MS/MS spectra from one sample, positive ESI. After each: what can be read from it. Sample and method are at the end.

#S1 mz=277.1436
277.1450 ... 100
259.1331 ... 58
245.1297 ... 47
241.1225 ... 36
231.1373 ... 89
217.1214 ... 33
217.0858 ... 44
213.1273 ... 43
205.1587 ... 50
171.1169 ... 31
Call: Ion formula C16H21O4+; adduct and structure open. Confidence 1.00. Observed at 397 s.
Assigned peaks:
171.1169 C13H15+
205.1587 C14H21O+ loss of C2O3
213.1273 C15H17O+ loss of CH2O2 + H2O
217.0858 C13H13O3+ loss of C3H8O
217.1214 C14H17O2+ loss of C2H4O2
231.1373 C15H19O2+ loss of CH2O2
241.1225 C16H17O2+ loss of 2 H2O
259.1331 C16H19O3+ loss of H2O
277.1450 C16H21O4+ precursor

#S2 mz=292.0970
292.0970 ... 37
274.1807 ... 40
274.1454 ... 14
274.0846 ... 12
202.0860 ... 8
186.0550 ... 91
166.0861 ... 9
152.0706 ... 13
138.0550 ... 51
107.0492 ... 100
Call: Likely formula C18H13NO3 ([M+H]+, ion C18H14NO3+). Confidence 0.74. Observed at 378 s.
Assigned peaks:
107.0492 C7H7O+
138.0550 C7H8NO2+
186.0550 C11H8NO2+
292.0970 C18H14NO3+ precursor

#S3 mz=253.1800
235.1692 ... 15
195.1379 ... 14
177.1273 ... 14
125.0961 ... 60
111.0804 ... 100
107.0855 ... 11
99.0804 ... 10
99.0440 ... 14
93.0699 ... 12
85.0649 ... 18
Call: Ion formula C15H25O3+; adduct and structure open. Confidence 1.00. Observed at 379 s.
Assigned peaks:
85.0649 C5H9O+
93.0699 C7H9+
99.0440 C5H7O2+
99.0804 C6H11O+
107.0855 C8H11+
111.0804 C7H11O+
125.0961 C8H13O+
177.1273 C12H17O+ loss of C3H8O2
195.1379 C12H19O2+ loss of C3H6O
235.1692 C15H23O2+ loss of H2O

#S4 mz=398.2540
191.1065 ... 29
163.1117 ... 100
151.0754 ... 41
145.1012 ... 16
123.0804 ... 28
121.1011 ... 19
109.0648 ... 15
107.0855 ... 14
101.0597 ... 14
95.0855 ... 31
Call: Likely formula C21H32O6 ([M+NH4]+, ion C21H36NO6+). Confidence 0.92. Observed at 395 s.
Assigned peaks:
95.0855 C7H11+
101.0597 C5H9O2+
107.0855 C8H11+
109.0648 C7H9O+
123.0804 C8H11O+
145.1012 C11H13+
151.0754 C9H11O2+
163.1117 C11H15O+
191.1065 C12H15O2+

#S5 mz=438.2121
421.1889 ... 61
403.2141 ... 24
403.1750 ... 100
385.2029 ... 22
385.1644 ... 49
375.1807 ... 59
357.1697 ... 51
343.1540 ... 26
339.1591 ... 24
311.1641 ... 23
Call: Likely formula C22H28O8 ([M+NH4]+, ion C22H32NO8+). Confidence 0.93. Observed at 395 s.
Assigned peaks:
311.1641 C20H23O3+
339.1591 C21H23O4+ loss of CH9NO4
343.1540 C20H23O5+ loss of C2H9NO3
357.1697 C21H25O5+ loss of CH7NO3
375.1807 C21H27O6+ loss of CH5NO2
385.1644 C22H25O6+ loss of 2 H2O + NH3
403.1750 C22H27O7+ loss of H2O + NH3

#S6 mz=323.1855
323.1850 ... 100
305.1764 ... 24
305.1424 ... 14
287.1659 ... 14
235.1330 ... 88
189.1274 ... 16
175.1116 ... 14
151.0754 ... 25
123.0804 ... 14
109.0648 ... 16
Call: Ion formula C18H27O5+; adduct and structure open. Confidence 1.00. Observed at 380 s.
Assigned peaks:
109.0648 C7H9O+
123.0804 C8H11O+
151.0754 C9H11O2+
175.1116 C12H15O+
189.1274 C13H17O+
235.1330 C14H19O3+ loss of C4H8O2
323.1850 C18H27O5+ precursor

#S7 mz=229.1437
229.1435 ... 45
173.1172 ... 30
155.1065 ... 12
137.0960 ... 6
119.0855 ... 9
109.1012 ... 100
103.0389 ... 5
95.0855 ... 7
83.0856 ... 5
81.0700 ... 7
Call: Likely formula C12H20O4 ([M+H]+, ion C12H21O4+). Confidence 0.92. Observed at 399 s.
Assigned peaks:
81.0700 C6H9+
83.0856 C6H11+
95.0855 C7H11+
103.0389 C4H7O3+
109.1012 C8H13+
119.0855 C9H11+
137.0960 C9H13O+ loss of C3H8O3
155.1065 C9H15O2+ loss of C3H6O2
173.1172 C9H17O3+ loss of C3H4O
229.1435 C12H21O4+ precursor

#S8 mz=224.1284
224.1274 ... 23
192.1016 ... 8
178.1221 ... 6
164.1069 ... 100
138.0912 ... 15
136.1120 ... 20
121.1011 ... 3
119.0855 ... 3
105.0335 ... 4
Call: Ion formula C12H18NO3+; adduct and structure open. Confidence 1.00. Observed at 390 s.
Assigned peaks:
105.0335 C7H5O+
136.1120 C9H14N+ loss of C3H4O3
138.0912 C8H12NO+ loss of C4H6O2
164.1069 C10H14NO+ loss of C2H4O2
178.1221 C11H16NO+ loss of CH2O2
192.1016 C11H14NO2+ loss of CH4O
224.1274 C12H18NO3+ precursor

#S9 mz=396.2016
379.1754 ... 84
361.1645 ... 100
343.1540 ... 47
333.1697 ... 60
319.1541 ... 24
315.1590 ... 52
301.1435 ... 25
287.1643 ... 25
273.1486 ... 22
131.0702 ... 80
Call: Likely formula C20H26O7 ([M+NH4]+, ion C20H30NO7+). Confidence 0.98. Observed at 401 s.
Assigned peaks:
131.0702 C6H11O3+
273.1486 C17H21O3+
287.1643 C18H23O3+
301.1435 C18H21O4+ loss of C2H9NO3
315.1590 C19H23O4+ loss of CH7NO3
319.1541 C18H23O5+ loss of C2H7NO2
333.1697 C19H25O5+ loss of CH5NO2
343.1540 C20H23O5+ loss of 2 H2O + NH3
361.1645 C20H25O6+ loss of H2O + NH3
379.1754 C20H27O7+ loss of NH3

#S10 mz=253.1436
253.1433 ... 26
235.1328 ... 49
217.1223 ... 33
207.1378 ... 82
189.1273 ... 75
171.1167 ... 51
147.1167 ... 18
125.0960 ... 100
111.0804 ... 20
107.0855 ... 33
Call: Likely formula C14H20O4 ([M+H]+, ion C14H21O4+). Confidence 0.81. Observed at 385 s.
Assigned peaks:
107.0855 C8H11+
111.0804 C7H11O+
125.0960 C8H13O+
147.1167 C11H15+
171.1167 C13H15+ loss of CH6O4
189.1273 C13H17O+ loss of CH2O2 + H2O
207.1378 C13H19O2+ loss of CH2O2
217.1223 C14H17O2+ loss of 2 H2O
235.1328 C14H19O3+ loss of H2O
253.1433 C14H21O4+ precursor

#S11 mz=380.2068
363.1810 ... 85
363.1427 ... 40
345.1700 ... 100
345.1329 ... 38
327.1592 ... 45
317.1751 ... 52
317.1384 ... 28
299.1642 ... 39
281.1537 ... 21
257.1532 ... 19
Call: Likely formula C20H26O6 ([M+NH4]+, ion C20H30NO6+). Confidence 0.95. Observed at 398 s.
Assigned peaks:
257.1532 C17H21O2+
281.1537 C19H21O2+ loss of CH9NO4
299.1642 C19H23O3+ loss of CH7NO3
317.1384 C18H21O5+ loss of C2H9NO
317.1751 C19H25O4+ loss of CH5NO2
327.1592 C20H23O4+ loss of 2 H2O + NH3
345.1700 C20H25O5+ loss of H2O + NH3
363.1810 C20H27O6+ loss of NH3

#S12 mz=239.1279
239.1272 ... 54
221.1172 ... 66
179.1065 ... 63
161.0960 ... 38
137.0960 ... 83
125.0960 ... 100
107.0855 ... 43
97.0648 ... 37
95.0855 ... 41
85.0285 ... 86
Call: Likely formula C13H18O4 ([M+H]+, ion C13H19O4+). Confidence 0.96. Observed at 379 s.
Assigned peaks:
85.0285 C4H5O2+
95.0855 C7H11+
97.0648 C6H9O+
107.0855 C8H11+
125.0960 C8H13O+
137.0960 C9H13O+
161.0960 C11H13O+ loss of C2H6O3
179.1065 C11H15O2+ loss of C2H4O2
221.1172 C13H17O3+ loss of H2O
239.1272 C13H19O4+ precursor

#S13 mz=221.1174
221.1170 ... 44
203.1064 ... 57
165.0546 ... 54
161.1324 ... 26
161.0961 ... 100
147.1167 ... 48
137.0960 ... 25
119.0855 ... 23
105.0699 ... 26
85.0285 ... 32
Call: Ion formula C13H17O3+; adduct and structure open. Confidence 1.00. Observed at 399 s.
Chance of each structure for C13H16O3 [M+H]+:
CC(=O)C=CC12OC1(C)C=CC(=O)C2(C)C (18%)
not listed (82%)
Assigned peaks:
85.0285 C4H5O2+
105.0699 C8H9+
119.0855 C9H11+
137.0960 C9H13O+ loss of C4H4O2
147.1167 C11H15+ loss of C2H2O3
161.0961 C11H13O+ loss of C2H4O2
165.0546 C9H9O3+ loss of C4H8
203.1064 C13H15O2+ loss of H2O
221.1170 C13H17O3+ precursor

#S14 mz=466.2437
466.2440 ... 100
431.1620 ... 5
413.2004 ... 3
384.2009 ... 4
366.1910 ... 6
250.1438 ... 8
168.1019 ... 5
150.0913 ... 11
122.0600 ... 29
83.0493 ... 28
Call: Ion formula C24H36NO8+; adduct and structure open. Confidence 0.92. Observed at 399 s.
Assigned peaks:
83.0493 C5H7O+
122.0600 C7H8NO+
150.0913 C9H12NO+
168.1019 C9H14NO2+
250.1438 C14H20NO3+
366.1910 C19H28NO6+
384.2009 C19H30NO7+ loss of C5H6O
466.2440 C24H36NO8+ precursor

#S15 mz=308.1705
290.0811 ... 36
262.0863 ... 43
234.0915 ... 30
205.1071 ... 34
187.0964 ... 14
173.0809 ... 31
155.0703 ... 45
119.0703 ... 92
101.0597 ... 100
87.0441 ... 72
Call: Likely formula C13H22O7 ([M+NH4]+, ion C13H26NO7+). Likely class: Carboxylic acids and derivatives. Confidence 0.96. Observed at 375 s.
Chance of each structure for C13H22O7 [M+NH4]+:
COC(=O)CC(C)OC(=O)CC(C)OC(=O)CC(C)O (51%)
not listed (49%)
Assigned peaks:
87.0441 C4H7O2+
101.0597 C5H9O2+
119.0703 C5H11O3+
155.0703 C8H11O3+
173.0809 C8H13O4+
187.0964 C9H15O4+
205.1071 C9H17O5+

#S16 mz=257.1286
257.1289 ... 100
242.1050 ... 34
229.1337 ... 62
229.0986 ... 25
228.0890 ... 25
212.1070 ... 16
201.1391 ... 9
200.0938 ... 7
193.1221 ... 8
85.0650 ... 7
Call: Ion formula C15H17N2O2+; adduct and structure open. Confidence 1.00. Observed at 383 s.
Assigned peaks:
85.0650 C5H9O+
200.0938 C12H12N2O+•
201.1391 C13H17N2+ loss of C2O2
212.1070 C14H14NO+ loss of CH3NO
228.0890 C13H12N2O2+•
229.1337 C14H17N2O+ loss of CO
242.1050 C14H14N2O2+•
257.1289 C15H17N2O2+ precursor

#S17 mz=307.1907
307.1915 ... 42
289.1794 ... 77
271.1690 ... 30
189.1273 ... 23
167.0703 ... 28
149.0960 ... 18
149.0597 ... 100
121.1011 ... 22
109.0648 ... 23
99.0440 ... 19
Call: Ion formula C18H27O4+; adduct and structure open. Confidence 1.00. Observed at 394 s.
Assigned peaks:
99.0440 C5H7O2+
109.0648 C7H9O+
149.0597 C9H9O2+
149.0960 C10H13O+
167.0703 C9H11O3+
189.1273 C13H17O+
271.1690 C18H23O2+ loss of 2 H2O
289.1794 C18H25O3+ loss of H2O
307.1915 C18H27O4+ precursor

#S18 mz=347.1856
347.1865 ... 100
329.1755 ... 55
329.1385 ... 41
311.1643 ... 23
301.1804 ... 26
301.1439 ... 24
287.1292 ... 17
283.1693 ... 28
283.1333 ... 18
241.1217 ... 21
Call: Ion formula C20H27O5+; adduct and structure open. Confidence 1.00. Observed at 396 s.
Assigned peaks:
241.1217 C16H17O2+
283.1333 C18H19O3+ loss of C2H8O2
283.1693 C19H23O2+ loss of CH2O2 + H2O
301.1439 C18H21O4+ loss of C2H6O
301.1804 C19H25O3+ loss of CH2O2
311.1643 C20H23O3+ loss of 2 H2O
329.1755 C20H25O4+ loss of H2O
347.1865 C20H27O5+ precursor

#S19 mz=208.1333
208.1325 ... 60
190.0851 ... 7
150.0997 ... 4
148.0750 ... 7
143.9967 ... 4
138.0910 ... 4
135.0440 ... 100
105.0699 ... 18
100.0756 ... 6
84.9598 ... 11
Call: Ion formula C12H18NO2+; adduct and structure open. Confidence 0.99. Observed at 374 s.
Assigned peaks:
100.0756 C5H10NO+
105.0699 C8H9+
135.0440 C8H7O2+ loss of C4H11N
148.0750 C9H10NO+ loss of C3H8O
208.1325 C12H18NO2+ precursor

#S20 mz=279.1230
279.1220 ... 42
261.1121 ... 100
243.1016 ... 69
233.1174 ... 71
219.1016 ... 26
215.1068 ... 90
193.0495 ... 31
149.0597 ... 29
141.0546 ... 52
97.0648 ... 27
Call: Level 3: related to the [M+H]+ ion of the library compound, CC(C(=O)O)=C1CCC2(C)CCC(=O)C(C)C2C1=O, with +O -H2 (+13.9793 Da). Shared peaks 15, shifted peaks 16. Ion C15H19O5+, neutral C15H18O5. The scaffold is a hypothesis. Observed at 387 s.
Assigned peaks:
97.0648 C6H9O+
149.0597 C9H9O2+
215.1068 C14H15O2+ loss of CH2O2 + H2O
219.1016 C13H15O3+ loss of C2H4O2
233.1174 C14H17O3+ loss of CH2O2
243.1016 C15H15O3+ loss of 2 H2O
261.1121 C15H17O4+ loss of H2O
279.1220 C15H19O5+ precursor

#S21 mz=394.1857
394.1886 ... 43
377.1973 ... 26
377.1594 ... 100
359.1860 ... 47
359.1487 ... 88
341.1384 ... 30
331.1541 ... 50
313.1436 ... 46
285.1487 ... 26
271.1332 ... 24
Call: Ion formula C20H28NO7+; adduct and structure open. Confidence 1.00. Observed at 391 s.
Assigned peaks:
271.1332 C17H19O3+
285.1487 C18H21O3+
313.1436 C19H21O4+ loss of CH7NO3
331.1541 C19H23O5+ loss of CH5NO2
341.1384 C20H21O5+ loss of 2 H2O + NH3
359.1487 C20H23O6+ loss of H2O + NH3
377.1594 C20H25O7+ loss of NH3
394.1886 C20H28NO7+ precursor

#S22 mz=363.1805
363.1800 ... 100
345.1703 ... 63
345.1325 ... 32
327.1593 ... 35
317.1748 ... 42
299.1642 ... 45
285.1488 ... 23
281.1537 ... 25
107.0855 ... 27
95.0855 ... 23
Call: Likely formula C20H26O6 ([M+H]+, ion C20H27O6+). Confidence 0.94. Observed at 385 s.
Assigned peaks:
95.0855 C7H11+
107.0855 C8H11+
281.1537 C19H21O2+ loss of CH6O4
285.1488 C18H21O3+ loss of C2H6O3
299.1642 C19H23O3+ loss of CH2O2 + H2O
317.1748 C19H25O4+ loss of CH2O2
327.1593 C20H23O4+ loss of 2 H2O
345.1703 C20H25O5+ loss of H2O
363.1800 C20H27O6+ precursor

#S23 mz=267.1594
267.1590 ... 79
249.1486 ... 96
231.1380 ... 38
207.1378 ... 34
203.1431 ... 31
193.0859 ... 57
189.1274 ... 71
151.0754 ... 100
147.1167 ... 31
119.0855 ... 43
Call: Ion formula C15H23O4+; adduct and structure open. Confidence 1.00. Observed at 389 s.
Assigned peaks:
119.0855 C9H11+
147.1167 C11H15+
151.0754 C9H11O2+
189.1274 C13H17O+ loss of C2H6O3
193.0859 C11H13O3+ loss of C4H10O
203.1431 C14H19O+ loss of CH2O2 + H2O
207.1378 C13H19O2+ loss of C2H4O2
231.1380 C15H19O2+ loss of 2 H2O
249.1486 C15H21O3+ loss of H2O
267.1590 C15H23O4+ precursor

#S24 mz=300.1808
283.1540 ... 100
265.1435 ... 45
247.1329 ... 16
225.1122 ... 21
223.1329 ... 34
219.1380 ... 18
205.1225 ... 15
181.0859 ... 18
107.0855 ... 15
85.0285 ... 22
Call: Likely formula C15H22O5 ([M+NH4]+, ion C15H26NO5+). Confidence 0.96. Observed at 397 s.
Assigned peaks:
85.0285 C4H5O2+
107.0855 C8H11+
181.0859 C10H13O3+
205.1225 C13H17O2+ loss of C2H9NO3
219.1380 C14H19O2+ loss of CH7NO3
223.1329 C13H19O3+ loss of C2H7NO2
225.1122 C12H17O4+ loss of C3H9NO
247.1329 C15H19O3+ loss of 2 H2O + NH3
265.1435 C15H21O4+ loss of H2O + NH3
283.1540 C15H23O5+ loss of NH3

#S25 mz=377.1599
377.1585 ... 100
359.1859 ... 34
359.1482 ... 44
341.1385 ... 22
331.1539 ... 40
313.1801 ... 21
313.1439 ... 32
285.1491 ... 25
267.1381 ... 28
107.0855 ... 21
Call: Ion formula C20H25O7+; adduct and structure open. Confidence 1.00. Observed at 394 s.
Assigned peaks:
107.0855 C8H11+
267.1381 C18H19O2+
285.1491 C18H21O3+ loss of C2H4O4
313.1439 C19H21O4+ loss of CH2O2 + H2O
331.1539 C19H23O5+ loss of CH2O2
341.1385 C20H21O5+ loss of 2 H2O
359.1482 C20H23O6+ loss of H2O
377.1585 C20H25O7+ precursor

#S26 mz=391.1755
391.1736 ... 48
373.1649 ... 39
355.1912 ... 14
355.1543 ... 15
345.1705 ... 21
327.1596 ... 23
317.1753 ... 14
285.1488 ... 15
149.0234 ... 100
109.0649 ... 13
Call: Likely formula C21H26O7 ([M+H]+, ion C21H27O7+). Confidence 0.76. Observed at 386 s.
Assigned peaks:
109.0649 C7H9O+
149.0234 C8H5O3+
285.1488 C18H21O3+
317.1753 C19H25O4+ loss of C2H2O3
327.1596 C20H23O4+ loss of CH2O2 + H2O
345.1705 C20H25O5+ loss of CH2O2
355.1543 C21H23O5+ loss of 2 H2O
373.1649 C21H25O6+ loss of H2O
391.1736 C21H27O7+ precursor

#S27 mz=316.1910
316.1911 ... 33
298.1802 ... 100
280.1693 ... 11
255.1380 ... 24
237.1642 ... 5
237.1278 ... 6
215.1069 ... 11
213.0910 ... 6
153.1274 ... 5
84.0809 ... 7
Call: Likely formula C19H25NO3 ([M+H]+, ion C19H26NO3+). Confidence 0.87. Observed at 395 s.
Assigned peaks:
84.0809 C5H10N+
153.1274 C10H17O+
213.0910 C14H13O2+
215.1069 C14H15O2+
237.1278 C17H17O+ loss of C2H9NO2
237.1642 C18H21+ loss of CH5NO3
255.1380 C17H19O2+ loss of C2H7NO
280.1693 C19H22NO+ loss of 2 H2O
298.1802 C19H24NO2+ loss of H2O
316.1911 C19H26NO3+ precursor

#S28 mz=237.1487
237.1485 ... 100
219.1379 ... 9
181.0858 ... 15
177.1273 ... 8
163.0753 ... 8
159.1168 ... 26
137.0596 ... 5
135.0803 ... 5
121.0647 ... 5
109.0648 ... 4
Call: Likely formula C14H20O3 ([M+H]+, ion C14H21O3+). Confidence 0.90. Observed at 400 s.
Assigned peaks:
109.0648 C7H9O+
121.0647 C8H9O+
135.0803 C9H11O+
137.0596 C8H9O2+
159.1168 C12H15+ loss of C2H6O3
163.0753 C10H11O2+ loss of C4H10O
177.1273 C12H17O+ loss of C2H4O2
181.0858 C10H13O3+ loss of C4H8
219.1379 C14H19O2+ loss of H2O
237.1485 C14H21O3+ precursor

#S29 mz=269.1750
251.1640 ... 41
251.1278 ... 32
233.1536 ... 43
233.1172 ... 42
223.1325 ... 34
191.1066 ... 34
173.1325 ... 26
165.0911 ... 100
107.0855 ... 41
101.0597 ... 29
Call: Ion formula C15H25O4+; adduct and structure open. Confidence 1.00. Observed at 397 s.
Assigned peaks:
101.0597 C5H9O2+
107.0855 C8H11+
165.0911 C10H13O2+
173.1325 C13H17+ loss of C2H8O4
191.1066 C12H15O2+ loss of C3H10O2
223.1325 C13H19O3+ loss of C2H6O
233.1536 C15H21O2+ loss of 2 H2O
251.1640 C15H23O3+ loss of H2O

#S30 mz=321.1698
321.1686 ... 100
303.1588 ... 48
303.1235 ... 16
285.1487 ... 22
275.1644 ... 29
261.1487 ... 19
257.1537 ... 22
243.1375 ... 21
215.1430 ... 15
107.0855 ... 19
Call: Likely formula C18H24O5 ([M+H]+, ion C18H25O5+). Confidence 0.87. Observed at 389 s.
Assigned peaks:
107.0855 C8H11+
215.1430 C15H19O+
243.1375 C16H19O2+ loss of C2H6O3
257.1537 C17H21O2+ loss of CH2O2 + H2O
261.1487 C16H21O3+ loss of C2H4O2
275.1644 C17H23O3+ loss of CH2O2
285.1487 C18H21O3+ loss of 2 H2O
303.1588 C18H23O4+ loss of H2O
321.1686 C18H25O5+ precursor

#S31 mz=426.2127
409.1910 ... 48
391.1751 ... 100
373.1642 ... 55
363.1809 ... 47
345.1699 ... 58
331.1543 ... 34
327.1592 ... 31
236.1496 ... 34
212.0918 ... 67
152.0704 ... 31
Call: Ion formula C21H32NO8+; adduct and structure open. Confidence 1.00. Observed at 392 s.
Assigned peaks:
152.0704 C8H10NO2+
212.0918 C10H14NO4+
236.1496 C10H22NO5+
327.1592 C20H23O4+ loss of CH9NO4
331.1543 C19H23O5+ loss of C2H9NO3
345.1699 C20H25O5+ loss of CH7NO3
363.1809 C20H27O6+ loss of CH5NO2
373.1642 C21H25O6+ loss of 2 H2O + NH3
391.1751 C21H27O7+ loss of H2O + NH3

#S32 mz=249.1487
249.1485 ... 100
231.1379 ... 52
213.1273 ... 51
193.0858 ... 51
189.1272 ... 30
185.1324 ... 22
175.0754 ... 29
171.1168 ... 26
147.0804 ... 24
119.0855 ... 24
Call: Likely formula C15H20O3 ([M+H]+, ion C15H21O3+). Likely class: Prenol lipids. Confidence 0.80. Observed at 397 s.
Assigned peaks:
119.0855 C9H11+
147.0804 C10H11O+
171.1168 C13H15+ loss of C2H6O3
175.0754 C11H11O2+ loss of C4H10O
185.1324 C14H17+ loss of CH2O2 + H2O
189.1272 C13H17O+ loss of C2H4O2
193.0858 C11H13O3+ loss of C4H8
213.1273 C15H17O+ loss of 2 H2O
231.1379 C15H19O2+ loss of H2O
249.1485 C15H21O3+ precursor

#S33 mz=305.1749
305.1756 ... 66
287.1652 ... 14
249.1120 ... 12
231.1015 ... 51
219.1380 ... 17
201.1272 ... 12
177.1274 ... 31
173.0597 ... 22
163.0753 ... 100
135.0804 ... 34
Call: Ion formula C18H25O4+; adduct and structure open. Confidence 0.99. Observed at 380 s.
Assigned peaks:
135.0804 C9H11O+
163.0753 C10H11O2+
173.0597 C11H9O2+
177.1274 C12H17O+
201.1272 C14H17O+
219.1380 C14H19O2+ loss of C4H6O2
231.1015 C14H15O3+ loss of C4H10O
249.1120 C14H17O4+ loss of C4H8
305.1756 C18H25O4+ precursor

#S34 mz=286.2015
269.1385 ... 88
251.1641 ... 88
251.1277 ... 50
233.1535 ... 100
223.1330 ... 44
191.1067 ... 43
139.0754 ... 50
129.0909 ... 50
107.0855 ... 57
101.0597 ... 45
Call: Likely formula C15H24O4 ([M+NH4]+, ion C15H28NO4+). Confidence 0.97. Observed at 398 s.
Assigned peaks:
101.0597 C5H9O2+
107.0855 C8H11+
129.0909 C7H13O2+
139.0754 C8H11O2+
191.1067 C12H15O2+ loss of C3H13NO2
223.1330 C13H19O3+ loss of C2H9NO
233.1535 C15H21O2+ loss of 2 H2O + NH3
251.1641 C15H23O3+ loss of H2O + NH3

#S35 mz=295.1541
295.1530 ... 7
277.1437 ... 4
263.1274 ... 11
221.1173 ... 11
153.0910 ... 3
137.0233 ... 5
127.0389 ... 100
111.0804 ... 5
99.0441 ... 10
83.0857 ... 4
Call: Ion formula C16H23O5+; adduct and structure open. Confidence 0.99. Observed at 380 s.
Assigned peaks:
99.0441 C5H7O2+
111.0804 C7H11O+
127.0389 C6H7O3+
137.0233 C7H5O3+
221.1173 C13H17O3+ loss of C3H6O2
263.1274 C15H19O4+ loss of CH4O
295.1530 C16H23O5+ precursor

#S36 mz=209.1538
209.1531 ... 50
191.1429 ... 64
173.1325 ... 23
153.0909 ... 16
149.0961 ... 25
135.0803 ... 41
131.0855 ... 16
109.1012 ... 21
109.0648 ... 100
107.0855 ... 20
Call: Ion formula C13H21O2+; adduct and structure open. Confidence 1.00. Observed at 389 s.
Assigned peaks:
107.0855 C8H11+
109.0648 C7H9O+
109.1012 C8H13+
131.0855 C10H11+ loss of C3H10O2
135.0803 C9H11O+ loss of C4H10O
149.0961 C10H13O+ loss of C3H8O
153.0909 C9H13O2+ loss of C4H8
173.1325 C13H17+ loss of 2 H2O
191.1429 C13H19O+ loss of H2O
209.1531 C13H21O2+ precursor

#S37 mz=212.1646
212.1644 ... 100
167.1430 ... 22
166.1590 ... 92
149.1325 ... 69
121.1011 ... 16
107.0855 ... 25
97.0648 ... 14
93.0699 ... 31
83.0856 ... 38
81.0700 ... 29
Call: Ion formula C12H22NO2+; adduct and structure open. Confidence 1.00. Observed at 398 s.
Assigned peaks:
81.0700 C6H9+
83.0856 C6H11+
93.0699 C7H9+
97.0648 C6H9O+
107.0855 C8H11+
149.1325 C11H17+ loss of CH5NO2
166.1590 C11H20N+ loss of CH2O2
167.1430 C11H19O+ loss of CH3NO
212.1644 C12H22NO2+ precursor

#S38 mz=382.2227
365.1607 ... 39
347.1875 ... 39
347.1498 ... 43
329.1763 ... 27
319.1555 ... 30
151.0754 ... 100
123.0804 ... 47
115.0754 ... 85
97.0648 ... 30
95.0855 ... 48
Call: Likely formula C20H28O6 ([M+NH4]+, ion C20H32NO6+). Confidence 0.98. Observed at 391 s.
Assigned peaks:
95.0855 C7H11+
97.0648 C6H9O+
115.0754 C6H11O2+
123.0804 C8H11O+
151.0754 C9H11O2+

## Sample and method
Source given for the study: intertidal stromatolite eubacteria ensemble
Instrument: Q Exactive
Sample: site: S2; material: pool water (dissolved organic matter); method: C18 reverse phase, positive ESI, Q Exactive; setting: stromatolite barrage pool; extract: methanol (100%)
Project: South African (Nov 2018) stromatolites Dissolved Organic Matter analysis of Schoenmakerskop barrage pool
